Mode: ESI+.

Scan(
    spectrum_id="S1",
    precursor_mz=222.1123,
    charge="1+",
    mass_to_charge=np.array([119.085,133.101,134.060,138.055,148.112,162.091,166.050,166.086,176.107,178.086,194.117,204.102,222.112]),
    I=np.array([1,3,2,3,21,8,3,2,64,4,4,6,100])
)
Likely formula C12H15NO3 ([M+H]+, ion C12H16NO3+). Estimated probability 0.96. Elutes at 7.7 min.
Peak assignments: 133.101 = C10H13+; 138.055 = C7H8NO2+; 148.112 = C10H14N+; 162.091 = C10H12NO+; 166.050 = C8H8NO3+; 176.107 = C11H14NO+; 178.086 = C10H12NO2+; 194.117 = C11H16NO2+; 204.102 = C12H14NO2+; 222.112 = C12H16NO3+ precursor

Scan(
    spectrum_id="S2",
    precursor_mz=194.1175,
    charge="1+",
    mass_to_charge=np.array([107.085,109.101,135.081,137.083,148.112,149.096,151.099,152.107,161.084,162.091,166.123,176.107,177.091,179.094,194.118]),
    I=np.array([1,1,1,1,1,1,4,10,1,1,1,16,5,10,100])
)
Likely formula C11H15NO2 ([M+H]+, ion C11H16NO2+). Estimated probability 0.99. Elutes at 7.6 min.
Peak assignments: 107.085 = C8H11+; 109.101 = C8H13+; 135.081 = C9H11O+; 149.096 = C10H13O+; 151.099 = C9H13NO+•; 152.107 = C9H14NO+; 162.091 = C10H12NO+; 166.123 = C10H16NO+; 176.107 = C11H14NO+; 177.091 = C11H13O2+; 179.094 = C10H13NO2+•; 194.118 = C11H16NO2+ precursor

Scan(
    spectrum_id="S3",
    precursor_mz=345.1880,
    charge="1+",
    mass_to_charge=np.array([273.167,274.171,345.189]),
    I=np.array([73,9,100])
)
Likely formula C15H30O7 ([M+Na]+, ion C15H30NaO7+). Estimated probability 0.98. Elutes at 8.6 min.
Possible structures for C15H30O7 [M+Na]+ (probability): CC(O)COC(C)COC(C)COC(C)COCCC(=O)O 0.22; CC(O)COC(C)COC(C)COC(C)COC(C)C(=O)O (in silico) 0.12; CCCCOCCOCCOCCOCCOCCC(=O)O 0.07; other 0.59
Peak assignments: 273.167 = C12H26NaO5+; 345.189 = C15H30NaO7+ precursor

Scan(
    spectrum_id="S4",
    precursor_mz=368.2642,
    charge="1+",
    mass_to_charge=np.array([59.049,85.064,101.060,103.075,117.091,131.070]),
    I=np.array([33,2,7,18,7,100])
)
Likely formula C17H34O7 ([M+NH4]+, ion C17H38NO7+). Estimated probability 0.92. Elutes at 8.7 min.
Peak assignments: 59.049 = C3H7O+; 101.060 = C5H9O2+; 103.075 = C5H11O2+; 117.091 = C6H13O2+; 131.070 = C6H11O3+

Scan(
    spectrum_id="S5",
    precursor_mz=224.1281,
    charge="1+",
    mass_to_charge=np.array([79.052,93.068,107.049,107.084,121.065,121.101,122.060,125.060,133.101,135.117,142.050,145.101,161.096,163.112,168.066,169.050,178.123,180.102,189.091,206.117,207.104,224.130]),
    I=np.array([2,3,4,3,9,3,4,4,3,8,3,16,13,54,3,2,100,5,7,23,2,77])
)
No annotation. Elutes at 7.3 min.

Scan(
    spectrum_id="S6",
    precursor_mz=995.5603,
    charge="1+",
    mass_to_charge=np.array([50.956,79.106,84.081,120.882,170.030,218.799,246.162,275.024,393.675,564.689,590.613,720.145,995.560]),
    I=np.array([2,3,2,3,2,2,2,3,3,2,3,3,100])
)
Unknown. Elutes at 8.7 min.

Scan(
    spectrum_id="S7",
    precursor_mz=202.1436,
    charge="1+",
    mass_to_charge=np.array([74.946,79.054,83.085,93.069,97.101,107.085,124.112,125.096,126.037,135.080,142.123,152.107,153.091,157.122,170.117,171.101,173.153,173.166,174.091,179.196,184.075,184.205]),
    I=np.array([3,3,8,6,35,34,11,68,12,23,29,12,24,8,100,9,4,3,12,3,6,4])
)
Likely formula C10H19NO3 ([M+H]+, ion C10H20NO3+). Likely class: Fatty Acyls. Estimated probability 0.98. Elutes at 8.2 min.
Possible structures for C10H19NO3 [M+H]+ (probability): methyl 9-amino-9-oxononanoate, COC(=O)CCCCCCCC(N)=O 0.42; 10-amino-10-oxodecanoic acid, NC(=O)CCCCCCCCC(=O)O 0.03; 8-amino-3,6-dimethyl-8-oxooctanoic acid, CC(CCC(C)CC(=O)O)CC(N)=O 0.03; other 0.52
Peak assignments: 83.085 = C6H11+; 93.069 = C7H9+; 97.101 = C7H13+; 107.085 = C8H11+; 124.112 = C8H14N+; 125.096 = C8H13O+; 135.080 = C9H11O+; 142.123 = C8H16NO+; 152.107 = C9H14NO+; 153.091 = C9H13O2+; 157.122 = C9H17O2+; 170.117 = C9H16NO2+; 171.101 = C9H15O3+

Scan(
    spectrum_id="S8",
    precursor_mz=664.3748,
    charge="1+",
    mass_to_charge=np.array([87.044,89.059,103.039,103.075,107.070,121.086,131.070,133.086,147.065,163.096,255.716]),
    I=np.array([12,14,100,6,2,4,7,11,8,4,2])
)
Likely formula C28H54O16 ([M+NH4]+, ion C28H58NO16+). Estimated probability 0.97. Elutes at 7.5 min.
Possible structures for C28H54O16 [M+NH4]+ (probability): COC(=O)CCOCCOCCOCCOCCOCCOCCOCCOCCOCCOCCOCCOCC(=O)O 0.23; CC(=O)OCCOCCOCCOCCOCCOCCOCCOCCOCCOCCOCCOCCOCC(=O)O 0.11; COC(=O)COCCOCCOCCOCCOCCOCCOCCOCCOCCOCCOCCOCC(=O)OC 0.09; COC(=O)CCOCCOCCOCCOCCOCCOCCOCCOCCOCCOCCOCCOC(=O)OC (in silico) 0.03; other 0.54
Peak assignments: 87.044 = C4H7O2+; 89.059 = C4H9O2+; 103.039 = C4H7O3+; 103.075 = C5H11O2+; 121.086 = C5H13O3+; 131.070 = C6H11O3+; 133.086 = C6H13O3+; 147.065 = C6H11O4+

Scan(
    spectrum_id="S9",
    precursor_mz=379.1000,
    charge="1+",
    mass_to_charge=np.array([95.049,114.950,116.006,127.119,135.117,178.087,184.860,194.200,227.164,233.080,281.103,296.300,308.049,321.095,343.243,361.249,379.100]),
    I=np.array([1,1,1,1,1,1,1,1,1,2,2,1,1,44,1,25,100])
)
Likely formula C16H20O9 ([M+Na]+, ion C16H20NaO9+). This ion alone may not settle the call. Estimated probability 0.91. Elutes at 8.3 min.
Peak assignments: 233.080 = C13H13O4+; 281.103 = C14H17O6+; 321.095 = C14H18NaO7+; 379.100 = C16H20NaO9+ precursor

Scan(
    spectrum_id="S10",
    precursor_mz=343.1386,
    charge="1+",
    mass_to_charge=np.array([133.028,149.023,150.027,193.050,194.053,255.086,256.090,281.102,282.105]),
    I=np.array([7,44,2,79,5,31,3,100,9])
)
Likely formula C16H22O8 ([M+H]+, ion C16H23O8+). Estimated probability 1.00. Elutes at 7.9 min.
Possible structures for C16H22O8 [M+H]+ (probability): bis[2-(2-hydroxyethoxy)ethyl] benzene-1,3-dicarboxylate, O=C(OCCOCCO)c1cccc(C(=O)OCCOCCO)c1 0.11; bis[2-(2-hydroxyethoxy)ethyl] benzene-1,4-dicarboxylate, O=C(OCCOCCO)c1ccc(C(=O)OCCOCCO)cc1 0.10; other 0.79
Peak assignments: 133.028 = C8H5O2+; 149.023 = C8H5O3+; 193.050 = C10H9O4+; 255.086 = C12H15O6+; 281.102 = C14H17O6+

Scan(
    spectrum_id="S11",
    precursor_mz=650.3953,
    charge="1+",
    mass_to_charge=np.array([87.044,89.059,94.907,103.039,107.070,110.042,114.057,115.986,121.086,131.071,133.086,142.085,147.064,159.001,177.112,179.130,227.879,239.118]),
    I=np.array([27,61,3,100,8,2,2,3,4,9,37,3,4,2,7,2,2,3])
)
Likely formula C28H56O15 ([M+NH4]+, ion C28H60NO15+). Likely class: Carboxylic acids and derivatives. Estimated probability 0.97. Elutes at 7.4 min.
Possible structures for C28H56O15 [M+NH4]+ (probability): CCOC(=O)COCCOCCOCCOCCOCCOCCOCCOCCOCCOCCOCCOCCO (in silico) 0.06; COC(=O)CCOCCOCCOCCOCCOCCOCCOCCOCCOCCOCCOCCOCCO 0.04; other 0.90
Peak assignments: 87.044 = C4H7O2+; 89.059 = C4H9O2+; 103.039 = C4H7O3+; 107.070 = C4H11O3+; 131.071 = C6H11O3+; 133.086 = C6H13O3+; 147.064 = C6H11O4+; 177.112 = C8H17O4+

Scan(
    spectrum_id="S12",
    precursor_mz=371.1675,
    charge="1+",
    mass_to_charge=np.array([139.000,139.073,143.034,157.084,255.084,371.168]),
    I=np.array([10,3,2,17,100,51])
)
Likely formula C16H28O8 ([M+Na]+, ion C16H28NaO8+). Estimated probability 0.98. Elutes at 8.6 min.
Possible structures for C16H28O8 [M+Na]+ (probability): CCC(CO)(CO)COC(=O)C=CC(=O)OCC(CC)(CO)CO (in silico) 0.09; bis(2,6-dihydroxyhexyl) but-2-enedioate, O=C(C=CC(=O)OCC(O)CCCCO)OCC(O)CCCCO 0.08; bis(1,3-dimethoxy-2-methylpropan-2-yl) (Z)-but-2-enedioate, COCC(C)(COC)OC(=O)C=CC(=O)OC(C)(COC)COC 0.03; other 0.80
Peak assignments: 139.000 = C4H4NaO4+; 157.084 = C6H14NaO3+; 255.084 = C10H16NaO6+; 371.168 = C16H28NaO8+ precursor

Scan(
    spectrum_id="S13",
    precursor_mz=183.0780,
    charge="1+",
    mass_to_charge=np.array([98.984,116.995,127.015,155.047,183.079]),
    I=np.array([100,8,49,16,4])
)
C6H15O4P, seen as [M+H]+; assigned to Triethyl phosphate, CCOP(=O)(OCC)OCC. Estimated probability 0.98. Elutes at 7.6 min.
Possible structures for C6H15O4P [M+H]+ (probability): Triethyl phosphate, CCOP(=O)(OCC)OCC 0.98; other 0.02
Peak assignments: 98.984 = H4O4P+; 127.015 = C2H8O4P+; 155.047 = C4H12O4P+; 183.079 = C6H16O4P+ precursor

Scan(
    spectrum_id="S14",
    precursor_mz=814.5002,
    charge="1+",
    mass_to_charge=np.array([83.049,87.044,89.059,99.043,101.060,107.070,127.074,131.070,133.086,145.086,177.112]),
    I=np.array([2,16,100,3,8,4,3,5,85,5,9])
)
Likely formula C35H72O19 ([M+NH4]+, ion C35H76NO19+). Estimated probability 0.90. Elutes at 7.8 min.
Possible structures for C35H72O19 [M+NH4]+ (probability): OCCOCCOCCOCCOCCOCCOCCOCCOCCOCCOCCOCCOCCOCCOCCOCCOCC(O)CO (in silico) 0.08; OCCOCCOCCOCCOCC(COCCOCCOCCO)(COCCOCCOCCOCCO)COCCOCCOCCOCCO 0.05; other 0.87
Peak assignments: 87.044 = C4H7O2+; 89.059 = C4H9O2+; 101.060 = C5H9O2+; 107.070 = C4H11O3+; 131.070 = C6H11O3+; 133.086 = C6H13O3+; 145.086 = C7H13O3+; 177.112 = C8H17O4+

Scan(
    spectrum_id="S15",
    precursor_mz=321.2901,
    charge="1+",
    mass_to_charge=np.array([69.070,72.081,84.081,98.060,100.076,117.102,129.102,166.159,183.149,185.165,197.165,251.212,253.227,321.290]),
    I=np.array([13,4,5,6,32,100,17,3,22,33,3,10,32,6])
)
Best ion formula, uncertain: C20H37N2O+. Estimated probability 0.84. Elutes at 8.5 min.
Peak assignments: 69.070 = C5H9+; 84.081 = C5H10N+; 98.060 = C5H8NO+; 100.076 = C5H10NO+; 117.102 = C5H13N2O+; 129.102 = C6H13N2O+; 183.149 = C10H19N2O+; 185.165 = C10H21N2O+; 251.212 = C15H27N2O+; 253.227 = C15H29N2O+; 321.290 = C20H37N2O+ precursor

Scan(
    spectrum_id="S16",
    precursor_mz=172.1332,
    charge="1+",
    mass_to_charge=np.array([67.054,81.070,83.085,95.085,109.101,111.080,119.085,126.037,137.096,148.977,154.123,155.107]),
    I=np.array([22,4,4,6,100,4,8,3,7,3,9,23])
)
The ion is C9H18NO2+. Estimated probability 1.00. Elutes at 8.6 min.
Peak assignments: 67.054 = C5H7+; 81.070 = C6H9+; 83.085 = C6H11+; 95.085 = C7H11+; 109.101 = C8H13+; 119.085 = C9H11+; 137.096 = C9H13O+; 154.123 = C9H16NO+; 155.107 = C9H15O2+

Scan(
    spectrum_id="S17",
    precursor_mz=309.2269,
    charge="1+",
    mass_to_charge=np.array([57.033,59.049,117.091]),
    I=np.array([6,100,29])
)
Likely formula C15H32O6 ([M+H]+, ion C15H33O6+). Estimated probability 1.00. Elutes at 8.2 min.
Possible structures for C15H32O6 [M+H]+ (probability): PPG (5), CC(O)COC(C)COC(C)COC(C)COC(C)CO 0.28; CC(O)COCC(C)OC(C)COCC(C)OC(C)CO 0.08; CC(O)COC(C)COCC(C)OCC(C)OCC(C)O 0.04; OCCCOCCCOCCCOCCCOCCCO 0.03; other 0.57
Peak assignments: 57.033 = C3H5O+; 59.049 = C3H7O+; 117.091 = C6H13O2+

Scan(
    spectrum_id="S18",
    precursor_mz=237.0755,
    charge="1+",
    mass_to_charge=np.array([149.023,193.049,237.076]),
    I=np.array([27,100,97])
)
The ion is C12H13O5+. Estimated probability 0.97. Elutes at 7.4 min.
Possible structures (probability): Bis(2-Hydroxyethyl) terephthalate, O=C(OCCO)c1ccc(C(=O)OCCO)cc1 as [M+H-H2O]+ 0.25; O=C1OCCOCCOC(=O)c2ccccc21 as [M+H]+ 0.08; O=C1OCCOCCOC(=O)c2cccc1c2 as [M+H]+ 0.07; O=C1OCCOCCOC(=O)c2ccc1cc2 as [M+H]+ 0.07; other 0.53
Peak assignments: 149.023 = C8H5O3+; 193.049 = C10H9O4+; 237.076 = C12H13O5+ precursor

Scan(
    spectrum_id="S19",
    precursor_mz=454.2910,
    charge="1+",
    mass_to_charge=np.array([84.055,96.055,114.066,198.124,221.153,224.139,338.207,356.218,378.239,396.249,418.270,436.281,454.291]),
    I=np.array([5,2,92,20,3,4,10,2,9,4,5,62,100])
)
Likely formula C23H39N3O6 ([M+H]+, ion C23H40N3O6+). Estimated probability 0.77. Elutes at 8.5 min.
Peak assignments: 84.055 = C3H6N3+; 114.066 = C4H8N3O+; 198.124 = C9H16N3O2+; 224.139 = C11H18N3O2+; 338.207 = C17H28N3O4+; 378.239 = C20H32N3O4+; 396.249 = C20H34N3O5+; 418.270 = C23H36N3O4+; 436.281 = C23H38N3O5+; 454.291 = C23H40N3O6+ precursor

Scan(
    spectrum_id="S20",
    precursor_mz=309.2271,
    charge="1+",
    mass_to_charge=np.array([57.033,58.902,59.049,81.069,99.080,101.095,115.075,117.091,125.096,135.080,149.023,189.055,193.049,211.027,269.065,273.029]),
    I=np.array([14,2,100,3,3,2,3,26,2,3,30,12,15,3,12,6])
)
Likely formula C15H32O6 ([M+H]+, ion C15H33O6+). Estimated probability 0.96. Elutes at 8.7 min.
Possible structures for C15H32O6 [M+H]+ (probability): PPG (5), CC(O)COC(C)COC(C)COC(C)COC(C)CO 0.16; CC(O)COC(C)COCC(C)OCC(C)OCC(C)O 0.05; CC(O)COCC(C)OC(C)COCC(C)OC(C)CO 0.04; OCCCOCCCOCCCOCCCOCCCO 0.03; other 0.72
Peak assignments: 57.033 = C3H5O+; 59.049 = C3H7O+; 117.091 = C6H13O2+

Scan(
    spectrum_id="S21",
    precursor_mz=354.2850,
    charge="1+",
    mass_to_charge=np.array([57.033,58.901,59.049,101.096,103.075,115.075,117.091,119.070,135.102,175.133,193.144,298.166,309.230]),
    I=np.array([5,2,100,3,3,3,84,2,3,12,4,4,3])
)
Likely formula C17H36O6 ([M+NH4]+, ion C17H40NO6+). Estimated probability 0.95. Elutes at 8.4 min.
Possible structures for C17H36O6 [M+NH4]+ (probability): CCOCC(C)OCC(C)OCC(C)OCC(C)OCC(C)O 0.46; CCOC(C)COC(C)COC(C)COC(C)COC(C)CO 0.29; other 0.25
Peak assignments: 57.033 = C3H5O+; 59.049 = C3H7O+; 117.091 = C6H13O2+; 175.133 = C9H19O3+

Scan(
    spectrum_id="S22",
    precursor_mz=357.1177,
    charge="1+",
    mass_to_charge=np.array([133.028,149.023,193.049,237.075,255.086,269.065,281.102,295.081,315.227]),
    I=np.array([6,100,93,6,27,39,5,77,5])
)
Likely formula C16H20O9 ([M+H]+, ion C16H21O9+). Estimated probability 0.98. Elutes at 8.2 min.
Peak assignments: 133.028 = C8H5O2+; 149.023 = C8H5O3+; 193.049 = C10H9O4+; 237.075 = C12H13O5+; 255.086 = C12H15O6+; 269.065 = C12H13O7+; 281.102 = C14H17O6+; 295.081 = C14H15O7+

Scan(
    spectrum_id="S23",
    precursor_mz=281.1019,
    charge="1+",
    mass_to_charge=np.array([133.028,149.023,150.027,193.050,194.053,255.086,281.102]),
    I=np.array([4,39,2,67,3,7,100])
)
Best ion formula, uncertain: C14H17O6+. Estimated probability 0.64. Elutes at 8.0 min.
Peak assignments: 133.028 = C8H5O2+; 149.023 = C8H5O3+; 193.050 = C10H9O4+; 255.086 = C12H15O6+; 281.102 = C14H17O6+ precursor

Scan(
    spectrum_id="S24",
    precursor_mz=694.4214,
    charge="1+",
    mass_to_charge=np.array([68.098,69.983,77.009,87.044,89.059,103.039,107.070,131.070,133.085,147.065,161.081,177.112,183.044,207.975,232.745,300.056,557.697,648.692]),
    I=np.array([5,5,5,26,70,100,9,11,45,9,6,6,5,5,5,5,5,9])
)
Likely formula C30H60O16 ([M+NH4]+, ion C30H64NO16+). Estimated probability 0.95. Elutes at 7.7 min.
Possible structures for C30H60O16 [M+NH4]+ (probability): CCOC(=O)COCCOCCOCCOCCOCCOCCOCCOCCOCCOCCOCCOCCOCCO (in silico) 0.11; COCCOCCOCCOCCOCCOCCOCCOCCOCCOCCOCCOCCOCCOCC(=O)OC 0.04; other 0.85
Peak assignments: 87.044 = C4H7O2+; 89.059 = C4H9O2+; 103.039 = C4H7O3+; 107.070 = C4H11O3+; 131.070 = C6H11O3+; 133.085 = C6H13O3+; 147.065 = C6H11O4+; 161.081 = C7H13O4+; 177.112 = C8H17O4+; 183.044 = C12H7O2+; 300.056 = C8H14NO11+

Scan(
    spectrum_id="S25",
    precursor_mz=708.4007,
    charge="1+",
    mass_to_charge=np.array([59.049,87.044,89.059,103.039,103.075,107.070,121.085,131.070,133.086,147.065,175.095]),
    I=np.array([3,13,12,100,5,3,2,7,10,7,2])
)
Likely formula C30H58O17 ([M+NH4]+, ion C30H62NO17+). Estimated probability 0.93. Elutes at 7.8 min.
Possible structures for C30H58O17 [M+NH4]+ (probability): COC(=O)CCOCCOCCOCCOCCOCCOCCOCCOCCOCCOCCOCCOCCOCC(=O)O 0.30; COC(=O)COCCOCCOCCOCCOCCOCCOCCOCCOCCOCCOCCOCCOCC(=O)OC 0.09; CC(=O)OCCOCCOCCOCCOCCOCCOCCOCCOCCOCCOCCOCCOCCOCC(=O)O (in silico) 0.06; other 0.55
Peak assignments: 87.044 = C4H7O2+; 89.059 = C4H9O2+; 103.039 = C4H7O3+; 103.075 = C5H11O2+; 131.070 = C6H11O3+; 133.086 = C6H13O3+; 147.065 = C6H11O4+

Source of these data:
Source given for the study: environmental samples
Acquired on: Q Exactive
Preparation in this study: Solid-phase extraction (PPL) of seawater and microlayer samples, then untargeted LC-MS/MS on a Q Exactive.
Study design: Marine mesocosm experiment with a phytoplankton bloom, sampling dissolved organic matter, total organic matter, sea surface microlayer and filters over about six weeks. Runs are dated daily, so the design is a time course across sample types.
Material: filter
Extract: solid-phase extraction (PPL)
Setting: seaspray mesocosm
Title: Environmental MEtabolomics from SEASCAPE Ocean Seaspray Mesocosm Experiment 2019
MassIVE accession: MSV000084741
